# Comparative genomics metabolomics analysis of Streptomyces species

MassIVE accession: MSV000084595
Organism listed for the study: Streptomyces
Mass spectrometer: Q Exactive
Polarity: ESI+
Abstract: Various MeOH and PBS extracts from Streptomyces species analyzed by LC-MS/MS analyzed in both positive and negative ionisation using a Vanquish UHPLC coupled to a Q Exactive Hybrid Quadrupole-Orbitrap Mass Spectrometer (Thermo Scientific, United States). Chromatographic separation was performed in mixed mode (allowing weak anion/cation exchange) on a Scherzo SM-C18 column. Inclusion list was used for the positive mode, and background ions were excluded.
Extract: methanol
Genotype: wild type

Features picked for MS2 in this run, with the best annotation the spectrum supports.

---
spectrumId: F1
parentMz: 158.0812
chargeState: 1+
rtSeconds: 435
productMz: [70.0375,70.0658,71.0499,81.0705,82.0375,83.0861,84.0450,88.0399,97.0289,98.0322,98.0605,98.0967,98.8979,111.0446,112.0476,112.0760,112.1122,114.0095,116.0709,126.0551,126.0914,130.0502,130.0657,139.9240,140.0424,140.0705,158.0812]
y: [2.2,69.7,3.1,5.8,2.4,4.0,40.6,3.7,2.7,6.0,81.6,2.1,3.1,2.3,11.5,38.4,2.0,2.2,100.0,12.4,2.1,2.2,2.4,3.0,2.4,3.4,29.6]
ion: [null,"C4H8N+ (loss of C3H4O3)",null,"C6H9+ (loss of CH3NO3)",null,"C6H11+ (loss of CHNO3)","C4H6NO+ (loss of C3H6O2)",null,null,null,"C5H8NO+ (loss of C2H4O2)",null,null,null,null,"C6H10NO+ (loss of CH2O2)",null,null,"C5H10NO2+ (loss of C2H2O)","C6H8NO2+ (loss of CH4O)",null,null,null,null,null,null,"C7H12NO3+ (precursor)"]
-> Ion formula C7H12NO3+; adduct and structure open.
Structure candidates for C7H11NO3 [M+H]+, most likely first: N-acetylproline, CC(=O)N1CCCC1C(=O)O, p=8%; 1-acetylpyrrolidine-3-carboxylic acid, CC(=O)N1CCC(C(=O)O)C1, p=5%; none of these, p=87%

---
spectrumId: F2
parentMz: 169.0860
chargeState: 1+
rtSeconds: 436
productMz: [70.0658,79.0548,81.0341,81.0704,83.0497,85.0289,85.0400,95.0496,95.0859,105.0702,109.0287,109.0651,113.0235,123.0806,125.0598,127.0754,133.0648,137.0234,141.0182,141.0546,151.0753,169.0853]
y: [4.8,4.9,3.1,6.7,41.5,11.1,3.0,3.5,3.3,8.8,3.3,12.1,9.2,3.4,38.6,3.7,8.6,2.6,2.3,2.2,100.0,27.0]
ion: [null,"C6H7+ (loss of C3H6O3)",null,"C6H9+ (loss of C3H4O3)","C5H7O+ (loss of C4H6O2)","C4H5O2+ (loss of C5H8O)",null,null,null,"C8H9+ (loss of CH2O2 + H2O)",null,"C7H9O+ (loss of C2H4O2)","C5H5O3+ (loss of C4H8)",null,"C7H9O2+ (loss of C2H4O)",null,"C9H9O+ (loss of 2 H2O)",null,null,null,"C9H11O2+ (loss of H2O)","C9H13O3+ (precursor)"]
-> Likely formula C9H12O3 ([M+H]+, ion C9H13O3+).

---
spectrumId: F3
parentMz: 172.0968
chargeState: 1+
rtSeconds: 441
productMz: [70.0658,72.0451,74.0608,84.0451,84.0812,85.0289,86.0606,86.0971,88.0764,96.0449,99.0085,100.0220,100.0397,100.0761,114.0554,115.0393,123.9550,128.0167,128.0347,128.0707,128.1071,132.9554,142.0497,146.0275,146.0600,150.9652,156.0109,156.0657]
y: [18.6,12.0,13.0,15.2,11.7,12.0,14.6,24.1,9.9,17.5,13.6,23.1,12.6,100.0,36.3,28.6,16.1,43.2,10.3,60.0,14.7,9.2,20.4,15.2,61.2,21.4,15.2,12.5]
ion: ["C4H8N+","C3H6NO+","C3H8NO+ (loss of C5H6O2)","C4H6NO+ (loss of C4H8O2)","C5H10N+ (loss of C3H4O3)","C4H5O2+ (loss of C4H9NO)","C4H8NO+ (loss of C4H6O2)","C5H12N+ (loss of C3H2O3)","C4H10NO+ (loss of C4H4O2)","C5H6NO+ (loss of C3H8O2)","C4H3O3+ (loss of C4H11N)",null,"C4H6NO2+ (loss of C4H8O)","C5H10NO+ (loss of C3H4O2)","C5H8NO2+ (loss of C3H6O)","C5H7O3+ (loss of C3H7N)",null,null,"C5H6NO3+ (loss of C3H8)","C6H10NO2+ (loss of C2H4O)","C7H14NO+ (loss of CO2)",null,"C6H8NO3+ (loss of C2H6)",null,null,null,null,"C7H10NO3+ (loss of CH4)"]
-> Ion formula C8H14NO3+; adduct and structure open.

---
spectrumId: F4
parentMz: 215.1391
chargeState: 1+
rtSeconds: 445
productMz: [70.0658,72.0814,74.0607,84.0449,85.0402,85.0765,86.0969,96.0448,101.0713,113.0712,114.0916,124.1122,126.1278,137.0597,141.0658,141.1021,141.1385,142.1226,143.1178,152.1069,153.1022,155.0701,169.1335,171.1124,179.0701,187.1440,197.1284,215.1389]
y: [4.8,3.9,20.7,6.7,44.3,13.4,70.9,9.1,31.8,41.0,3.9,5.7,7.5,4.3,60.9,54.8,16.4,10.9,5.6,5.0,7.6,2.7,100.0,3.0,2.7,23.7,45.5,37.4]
ion: ["C4H8N+",null,"C3H8NO+","C4H6NO+","C3H5N2O+","C4H9N2+","C5H12N+","C5H6NO+","C4H9N2O+","C5H9N2O+",null,"C8H14N+ (loss of C2H5NO3)","C8H16N+ (loss of C2H3NO3)","C8H9O2+ (loss of C2H10N2O)","C6H9N2O2+ (loss of C4H10O)","C7H13N2O+ (loss of C3H6O2)","C8H17N2+ (loss of C2H2O3)","C8H16NO+ (loss of C2H3NO2)","C7H15N2O+ (loss of C3H4O2)","C9H14NO+ (loss of CH5NO2)","C8H13N2O+ (loss of C2H6O2)",null,"C9H17N2O+ (loss of CH2O2)",null,null,"C9H19N2O2+ (loss of CO)","C10H17N2O2+ (loss of H2O)","C10H19N2O3+ (precursor)"]
-> Ion formula C10H19N2O3+; adduct and structure open.

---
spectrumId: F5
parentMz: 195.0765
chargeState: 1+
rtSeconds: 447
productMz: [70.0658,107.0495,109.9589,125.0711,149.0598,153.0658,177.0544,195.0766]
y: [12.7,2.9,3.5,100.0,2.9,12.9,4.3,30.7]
ion: ["C4H8N+",null,null,"C6H9N2O+ (loss of C3H2O2)",null,"C7H9N2O2+ (loss of C2H2O)",null,"C9H11N2O3+ (precursor)"]
-> Ion formula C9H11N2O3+; adduct and structure open.

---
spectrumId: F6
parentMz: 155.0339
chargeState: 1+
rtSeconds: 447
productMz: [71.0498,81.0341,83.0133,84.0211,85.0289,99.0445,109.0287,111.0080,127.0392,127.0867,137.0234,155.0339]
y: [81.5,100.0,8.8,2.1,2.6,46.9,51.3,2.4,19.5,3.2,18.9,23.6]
ion: ["C4H7O+ (loss of C3O3)","C5H5O+ (loss of C2H2O3)","C4H3O2+ (loss of C3H4O2)",null,"C4H5O2+ (loss of C3H2O2)","C5H7O2+ (loss of C2O2)","C6H5O2+ (loss of CH2O2)","C5H3O3+ (loss of C2H4O)","C6H7O3+ (loss of CO)",null,"C7H5O3+ (loss of H2O)","C7H7O4+ (precursor)"]
-> Level 2: patulin | C7H6O4 | [M+H]+ | O=C1C=C2C(=CCOC2O)O1

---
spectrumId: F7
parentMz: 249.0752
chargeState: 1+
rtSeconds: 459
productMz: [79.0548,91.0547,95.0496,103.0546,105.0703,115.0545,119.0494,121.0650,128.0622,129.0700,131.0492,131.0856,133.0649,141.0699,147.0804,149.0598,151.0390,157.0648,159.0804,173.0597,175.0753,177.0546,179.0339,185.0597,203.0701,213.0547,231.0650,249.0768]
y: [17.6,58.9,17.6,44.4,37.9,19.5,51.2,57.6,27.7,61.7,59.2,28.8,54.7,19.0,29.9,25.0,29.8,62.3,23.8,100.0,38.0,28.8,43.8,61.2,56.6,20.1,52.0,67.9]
ion: ["C6H7+","C7H7+","C6H7O+","C8H7+","C8H9+","C9H7+","C8H7O+","C8H9O+","C10H8+•","C10H9+","C9H7O+","C10H11+","C9H9O+","C11H9+","C10H11O+","C9H9O2+","C8H7O3+ (loss of C5H6O2)","C11H9O+ (loss of C2H4O4)","C11H11O+ (loss of C2H2O4)","C11H9O2+ (loss of C2H4O3)","C11H11O2+ (loss of C2H2O3)","C10H9O3+ (loss of C3H4O2)","C9H7O4+ (loss of C4H6O)","C12H9O2+ (loss of CH2O2 + H2O)","C12H11O3+ (loss of CH2O2)","C13H9O3+ (loss of 2 H2O)","C13H11O4+ (loss of H2O)","C13H13O5+ (precursor)"]
-> Formula only (level 4): C13H12O5, [M+H]+.

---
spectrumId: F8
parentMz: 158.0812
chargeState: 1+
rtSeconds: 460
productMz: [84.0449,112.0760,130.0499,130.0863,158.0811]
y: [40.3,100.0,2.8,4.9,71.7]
ion: ["C4H6NO+ (loss of C3H6O2)","C6H10NO+ (loss of CH2O2)",null,"C6H12NO2+ (loss of CO)","C7H12NO3+ (precursor)"]
-> Ion formula C7H12NO3+; adduct and structure open.
Structure candidates, most likely first: 2-(ethylamino)pentanedioic acid, CCNC(CCC(=O)O)C(=O)O as [M+H-H2O]+, p=10%; 1-ethyl-5-oxopyrrolidine-2-carboxylic acid, CCN1C(=O)CCC1C(=O)O as [M+H]+, p=6%; none of these, p=84%

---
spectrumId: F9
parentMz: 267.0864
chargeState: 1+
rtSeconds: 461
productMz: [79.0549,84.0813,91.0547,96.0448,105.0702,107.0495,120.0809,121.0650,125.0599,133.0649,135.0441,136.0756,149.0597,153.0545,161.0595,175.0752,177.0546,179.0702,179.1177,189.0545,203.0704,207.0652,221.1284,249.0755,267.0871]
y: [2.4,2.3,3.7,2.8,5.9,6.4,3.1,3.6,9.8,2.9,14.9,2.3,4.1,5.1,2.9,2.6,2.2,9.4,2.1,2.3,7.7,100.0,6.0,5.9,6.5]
ion: [null,null,null,null,"C8H9+","C7H7O+",null,null,"C7H9O2+",null,"C8H7O2+",null,"C9H9O2+","C8H9O3+",null,null,null,"C10H11O3+ (loss of C3H4O3)",null,null,"C12H11O3+ (loss of CH2O2 + H2O)","C11H11O4+ (loss of C2H4O2)",null,"C13H13O5+ (loss of H2O)","C13H15O6+ (precursor)"]
-> Ion formula C13H15O6+; adduct and structure open.

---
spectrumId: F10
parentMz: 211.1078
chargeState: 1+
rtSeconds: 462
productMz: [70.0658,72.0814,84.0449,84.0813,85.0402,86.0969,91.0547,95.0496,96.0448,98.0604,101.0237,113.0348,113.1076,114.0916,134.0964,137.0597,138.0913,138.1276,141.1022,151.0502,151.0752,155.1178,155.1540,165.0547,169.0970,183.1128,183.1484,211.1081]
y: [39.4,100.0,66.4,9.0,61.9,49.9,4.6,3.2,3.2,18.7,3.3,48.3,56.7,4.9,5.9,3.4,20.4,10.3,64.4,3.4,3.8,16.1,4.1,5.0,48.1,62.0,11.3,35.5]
ion: ["C4H8N+","C4H10N+","C4H6NO+","C5H10N+","C3H5N2O+","C5H12N+","C7H7+",null,null,"C5H8NO+",null,"C4H5N2O2+ (loss of C6H10O)","C6H13N2+ (loss of C4H2O3)","C6H12NO+ (loss of C4H3NO2)","C9H12N+ (loss of CH3NO3)",null,"C8H12NO+ (loss of C2H3NO2)",null,"C7H13N2O+ (loss of C3H2O2)",null,null,"C8H15N2O+ (loss of C2O2)",null,"C9H9O3+ (loss of CH6N2)","C8H13N2O2+ (loss of C2H2O)","C9H15N2O2+ (loss of CO)",null,"C10H15N2O3+ (precursor)"]
-> Ion formula C10H15N2O3+; adduct and structure open. Likely class: Carboxylic acids and derivatives.

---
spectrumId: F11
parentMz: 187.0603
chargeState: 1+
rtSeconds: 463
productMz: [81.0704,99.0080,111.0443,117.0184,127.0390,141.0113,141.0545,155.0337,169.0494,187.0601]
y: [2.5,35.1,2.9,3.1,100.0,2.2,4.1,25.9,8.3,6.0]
ion: [null,"C4H3O3+ (loss of C4H8O2)",null,null,"C6H7O3+ (loss of C2H4O2)",null,"C7H9O3+ (loss of CH2O2)","C7H7O4+ (loss of CH4O)","C8H9O4+ (loss of H2O)","C8H11O5+ (precursor)"]
-> Likely formula C8H10O5 ([M+H]+, ion C8H11O5+).
Structure candidates for C8H10O5 [M+H]+, most likely first: methyl 2-(3-methoxy-5-oxo-2H-furan-2-yl)acetate, COC(=O)CC1OC(=O)C=C1OC, p=17%; Kjellmanianone, COC(=O)C1(O)CC(OC)=CC1=O, p=10%; COC(=O)C1CC(OC)=CC(=O)O1 (in silico), p=4%; methyl 2-(4-hydroxy-3-methyl-5-oxo-2H-furan-2-yl)acetate, COC(=O)CC1OC(=O)C(O)=C1C, p=4%; none of these, p=65%

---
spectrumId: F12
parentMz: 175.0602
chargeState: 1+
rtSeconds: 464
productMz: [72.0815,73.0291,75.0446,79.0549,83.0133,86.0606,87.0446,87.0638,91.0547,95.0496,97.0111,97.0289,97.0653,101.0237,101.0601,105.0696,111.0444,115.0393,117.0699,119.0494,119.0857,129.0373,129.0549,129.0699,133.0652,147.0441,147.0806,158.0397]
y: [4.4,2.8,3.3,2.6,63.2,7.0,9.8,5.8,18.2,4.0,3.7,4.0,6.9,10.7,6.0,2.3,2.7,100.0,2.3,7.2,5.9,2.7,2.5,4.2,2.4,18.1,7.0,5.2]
ion: [null,null,null,null,"C4H3O2+ (loss of C3H8O3)",null,"C4H7O2+ (loss of C3H4O3)",null,null,null,null,"C5H5O2+ (loss of C2H6O3)","C6H9O+ (loss of CH2O4)","C4H5O3+ (loss of C3H6O2)","C5H9O2+ (loss of C2H2O3)",null,null,"C5H7O3+ (loss of C2H4O2)",null,null,null,null,null,null,null,null,null,null]
-> Ion formula C7H11O5+; adduct and structure open.

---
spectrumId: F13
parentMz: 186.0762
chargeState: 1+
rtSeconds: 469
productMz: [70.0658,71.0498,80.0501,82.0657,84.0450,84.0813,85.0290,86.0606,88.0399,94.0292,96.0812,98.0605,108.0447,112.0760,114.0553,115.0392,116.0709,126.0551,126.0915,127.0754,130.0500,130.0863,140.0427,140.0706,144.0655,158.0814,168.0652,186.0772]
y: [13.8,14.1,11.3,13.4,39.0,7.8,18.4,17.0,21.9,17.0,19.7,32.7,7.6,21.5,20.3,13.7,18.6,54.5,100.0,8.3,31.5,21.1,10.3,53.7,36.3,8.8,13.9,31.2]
ion: ["C4H8N+","C4H7O+","C5H6N+","C5H8N+","C4H6NO+","C5H10N+","C4H5O2+","C4H8NO+","C3H6NO2+ (loss of C5H6O2)","C5H4NO+ (loss of C3H8O3)","C6H10N+ (loss of C2H2O4)","C5H8NO+ (loss of C3H4O3)","C6H6NO+ (loss of C2H6O3)","C6H10NO+ (loss of C2H2O3)","C5H8NO2+ (loss of C3H4O2)","C5H7O3+ (loss of C3H5NO)","C5H10NO2+ (loss of C3H2O2)","C6H8NO2+ (loss of C2H4O2)",null,"C7H11O2+ (loss of CHNO2)","C5H8NO3+ (loss of C3H4O)","C6H12NO2+ (loss of C2O2)",null,"C7H10NO2+ (loss of CH2O2)","C6H10NO3+ (loss of C2H2O)","C7H12NO3+ (loss of CO)","C8H10NO3+ (loss of H2O)","C8H12NO4+ (precursor)"]
-> Likely formula C8H11NO4 ([M+H]+, ion C8H12NO4+).

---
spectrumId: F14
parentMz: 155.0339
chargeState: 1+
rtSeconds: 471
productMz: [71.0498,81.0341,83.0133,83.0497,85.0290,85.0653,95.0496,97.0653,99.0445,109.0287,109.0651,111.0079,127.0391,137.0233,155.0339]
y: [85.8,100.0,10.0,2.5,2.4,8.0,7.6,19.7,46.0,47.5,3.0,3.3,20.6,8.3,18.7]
ion: ["C4H7O+ (loss of C3O3)","C5H5O+ (loss of C2H2O3)","C4H3O2+ (loss of C3H4O2)","C5H7O+ (loss of C2O3)","C4H5O2+ (loss of C3H2O2)",null,null,null,"C5H7O2+ (loss of C2O2)","C6H5O2+ (loss of CH2O2)",null,"C5H3O3+ (loss of C2H4O)","C6H7O3+ (loss of CO)","C7H5O3+ (loss of H2O)","C7H7O4+ (precursor)"]
-> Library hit: patulin; C7H6O4; [M+H]+; OC1OCC=C2OC(=O)C=C21.

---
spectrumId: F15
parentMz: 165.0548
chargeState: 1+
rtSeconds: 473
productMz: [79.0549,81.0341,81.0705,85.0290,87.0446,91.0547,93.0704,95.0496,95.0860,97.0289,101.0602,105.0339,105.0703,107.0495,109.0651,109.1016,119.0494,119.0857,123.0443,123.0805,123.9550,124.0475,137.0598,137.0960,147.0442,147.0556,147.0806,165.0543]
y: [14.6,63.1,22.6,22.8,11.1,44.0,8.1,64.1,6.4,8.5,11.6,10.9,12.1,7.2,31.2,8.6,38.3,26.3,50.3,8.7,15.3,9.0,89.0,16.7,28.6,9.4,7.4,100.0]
ion: ["C6H7+ (loss of C3H2O3)","C5H5O+ (loss of C4H4O2)","C6H9+ (loss of C3O3)","C4H5O2+ (loss of C5H4O)",null,"C7H7+ (loss of C2H2O3)","C7H9+ (loss of C2O3)","C6H7O+ (loss of C3H2O2)",null,"C5H5O2+ (loss of C4H4O)",null,"C7H5O+ (loss of C2H4O2)",null,"C7H7O+ (loss of C2H2O2)","C7H9O+ (loss of C2O2)",null,"C8H7O+ (loss of CH2O2)",null,"C7H7O2+ (loss of C2H2O)",null,null,null,"C8H9O2+ (loss of CO)",null,"C9H7O2+ (loss of H2O)",null,null,"C9H9O3+ (precursor)"]
-> Ion formula C9H9O3+; adduct and structure open.

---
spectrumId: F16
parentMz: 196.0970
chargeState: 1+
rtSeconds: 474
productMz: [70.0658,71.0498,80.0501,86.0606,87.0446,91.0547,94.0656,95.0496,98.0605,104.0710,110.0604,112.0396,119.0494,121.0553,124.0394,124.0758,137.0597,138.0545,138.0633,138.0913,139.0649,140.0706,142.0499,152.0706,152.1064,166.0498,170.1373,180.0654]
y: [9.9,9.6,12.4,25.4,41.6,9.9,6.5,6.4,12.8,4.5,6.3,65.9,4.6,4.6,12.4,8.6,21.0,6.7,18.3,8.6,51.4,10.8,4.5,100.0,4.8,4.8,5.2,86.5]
ion: ["C4H8N+","C4H7O+","C5H6N+","C4H8NO+","C4H7O2+","C7H7+","C6H8N+","C6H7O+","C5H8NO+ (loss of C5H6O2)","C4H10NO2+ (loss of C6H4O)","C6H8NO+ (loss of C4H6O2)","C5H6NO2+ (loss of C5H8O)","C8H7O+ (loss of C2H7NO2)",null,"C6H6NO2+ (loss of C4H8O)","C7H10NO+ (loss of C3H4O2)","C8H9O2+ (loss of C2H5NO)","C7H8NO2+ (loss of C3H6O)",null,"C8H12NO+ (loss of C2H2O2)",null,null,"C6H8NO3+ (loss of C4H6)","C8H10NO2+ (loss of C2H4O)","C9H14NO+ (loss of CO2)","C8H8NO3+ (loss of C2H6)",null,"C9H10NO3+ (loss of CH4)"]
-> Ion formula C10H14NO3+; adduct and structure open.
Structure candidates for C10H13NO3 [M+H]+, most likely first: N-Acetyldopamine, CC(=O)NCCc1ccc(O)c(O)c1, p=24%; none of these, p=76%

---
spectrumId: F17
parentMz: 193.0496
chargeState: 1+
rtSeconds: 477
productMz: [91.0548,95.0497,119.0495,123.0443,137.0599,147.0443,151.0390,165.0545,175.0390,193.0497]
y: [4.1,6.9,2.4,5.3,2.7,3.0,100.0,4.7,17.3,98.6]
ion: ["C7H7+","C6H7O+ (loss of C4H2O3)",null,"C7H7O2+ (loss of C3H2O2)",null,null,"C8H7O3+ (loss of C2H2O)","C9H9O3+ (loss of CO)","C10H7O3+ (loss of H2O)","C10H9O4+ (precursor)"]
-> Ion formula C10H9O4+; adduct and structure open.

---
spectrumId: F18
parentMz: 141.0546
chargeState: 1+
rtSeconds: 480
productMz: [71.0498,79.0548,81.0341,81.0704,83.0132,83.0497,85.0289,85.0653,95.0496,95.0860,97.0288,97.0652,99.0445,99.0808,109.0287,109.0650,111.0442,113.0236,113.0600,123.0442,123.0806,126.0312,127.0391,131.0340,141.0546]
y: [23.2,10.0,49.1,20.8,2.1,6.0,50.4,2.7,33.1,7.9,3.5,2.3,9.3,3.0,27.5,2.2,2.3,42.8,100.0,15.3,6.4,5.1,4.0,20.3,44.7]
ion: ["C4H7O+ (loss of C3H2O2)","C6H7+ (loss of CH2O3)","C5H5O+ (loss of C2H4O2)",null,null,"C5H7O+ (loss of C2H2O2)","C4H5O2+ (loss of C3H4O)",null,"C6H7O+ (loss of CH2O2)",null,null,null,"C5H7O2+ (loss of C2H2O)",null,"C6H5O2+ (loss of CH4O)",null,null,"C5H5O3+ (loss of C2H4)","C6H9O2+ (loss of CO)","C7H7O2+ (loss of H2O)",null,null,"C6H7O3+ (loss of CH2)",null,"C7H9O3+ (precursor)"]
-> Ion formula C7H9O3+; adduct and structure open.

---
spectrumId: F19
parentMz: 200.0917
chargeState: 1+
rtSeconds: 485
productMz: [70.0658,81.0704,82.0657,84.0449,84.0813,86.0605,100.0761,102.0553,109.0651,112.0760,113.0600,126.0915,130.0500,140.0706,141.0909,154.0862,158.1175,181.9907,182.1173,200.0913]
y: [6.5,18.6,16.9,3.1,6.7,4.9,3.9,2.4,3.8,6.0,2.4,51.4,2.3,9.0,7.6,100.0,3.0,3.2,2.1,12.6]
ion: ["C4H8N+","C6H9+","C5H8N+",null,"C5H10N+","C4H8NO+",null,null,null,"C6H10NO+ (loss of C3H4O3)",null,"C7H12NO+ (loss of C2H2O3)",null,"C7H10NO2+ (loss of C2H4O2)","C8H13O2+ (loss of CHNO2)","C8H12NO2+ (loss of CH2O2)",null,null,null,"C9H14NO4+ (precursor)"]
-> Ion formula C9H14NO4+; adduct and structure open.

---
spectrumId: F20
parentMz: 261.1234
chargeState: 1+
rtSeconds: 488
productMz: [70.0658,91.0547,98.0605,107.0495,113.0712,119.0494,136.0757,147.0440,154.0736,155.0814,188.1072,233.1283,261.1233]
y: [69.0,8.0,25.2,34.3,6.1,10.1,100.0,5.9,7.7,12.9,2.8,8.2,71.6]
ion: ["C4H8N+ pyrrolinium (proline/pyrrolidine immonium)",null,"C5H8NO+","C7H7O+ hydroxybenzyl","C5H9N2O+","C8H7O+","C8H10NO+ tyrosine immonium","C9H7O2+",null,"C7H11N2O2+ (piece *C1N=C(O)C2CCCN2C1=O)","C12H14NO+ (loss of C2H3NO2)","C13H17N2O2+ (loss of CO)","C14H17N2O3+ (precursor)"]
-> cyclo(tyrosyl-prolyl), C14H16N2O3, [M+H]+, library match (level 2). SMILES O=C1C(Cc2ccc(O)cc2)N=C(O)C2CCCN12

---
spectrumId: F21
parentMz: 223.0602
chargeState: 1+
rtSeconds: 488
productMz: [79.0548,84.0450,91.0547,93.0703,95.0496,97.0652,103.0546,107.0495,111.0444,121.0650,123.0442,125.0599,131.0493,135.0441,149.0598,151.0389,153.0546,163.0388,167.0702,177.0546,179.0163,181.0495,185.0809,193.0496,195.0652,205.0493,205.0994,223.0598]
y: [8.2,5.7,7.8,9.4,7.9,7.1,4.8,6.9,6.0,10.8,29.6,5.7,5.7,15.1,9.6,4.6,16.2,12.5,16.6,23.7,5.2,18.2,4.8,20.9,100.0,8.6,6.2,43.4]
ion: ["C6H7+",null,"C7H7+","C7H9+","C6H7O+",null,"C8H7+","C7H7O+","C6H7O2+","C8H9O+","C7H7O2+","C7H9O2+ (loss of C4H2O3)","C9H7O+ (loss of C2H4O4)","C8H7O2+ (loss of C3H4O3)","C9H9O2+ (loss of C2H2O3)","C8H7O3+ (loss of C3H4O2)","C8H9O3+ (loss of C3H2O2)","C9H7O3+ (loss of C2H4O2)","C9H11O3+ (loss of C2O2)","C10H9O3+ (loss of CH2O2)",null,"C9H9O4+ (loss of C2H2O)",null,"C10H9O4+ (loss of CH2O)","C10H11O4+ (loss of CO)","C11H9O4+ (loss of H2O)",null,"C11H11O5+ (precursor)"]
-> Ion formula C11H11O5+; adduct and structure open.

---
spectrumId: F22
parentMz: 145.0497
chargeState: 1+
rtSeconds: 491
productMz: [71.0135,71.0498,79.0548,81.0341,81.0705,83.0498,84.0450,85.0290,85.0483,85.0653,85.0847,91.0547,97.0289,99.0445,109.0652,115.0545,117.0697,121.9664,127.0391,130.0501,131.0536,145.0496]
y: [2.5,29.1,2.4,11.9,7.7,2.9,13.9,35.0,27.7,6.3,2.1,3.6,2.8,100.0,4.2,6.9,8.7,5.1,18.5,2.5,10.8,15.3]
ion: [null,"C4H7O+ (loss of C2H2O3)",null,"C5H5O+ (loss of CH2O2 + H2O)",null,null,null,"C4H5O2+ (loss of C2H4O2)",null,null,null,null,null,"C5H7O2+ (loss of CH2O2)",null,null,null,null,"C6H7O3+ (loss of H2O)",null,null,"C6H9O4+ (precursor)"]
-> Ion formula C6H9O4+; adduct and structure open.
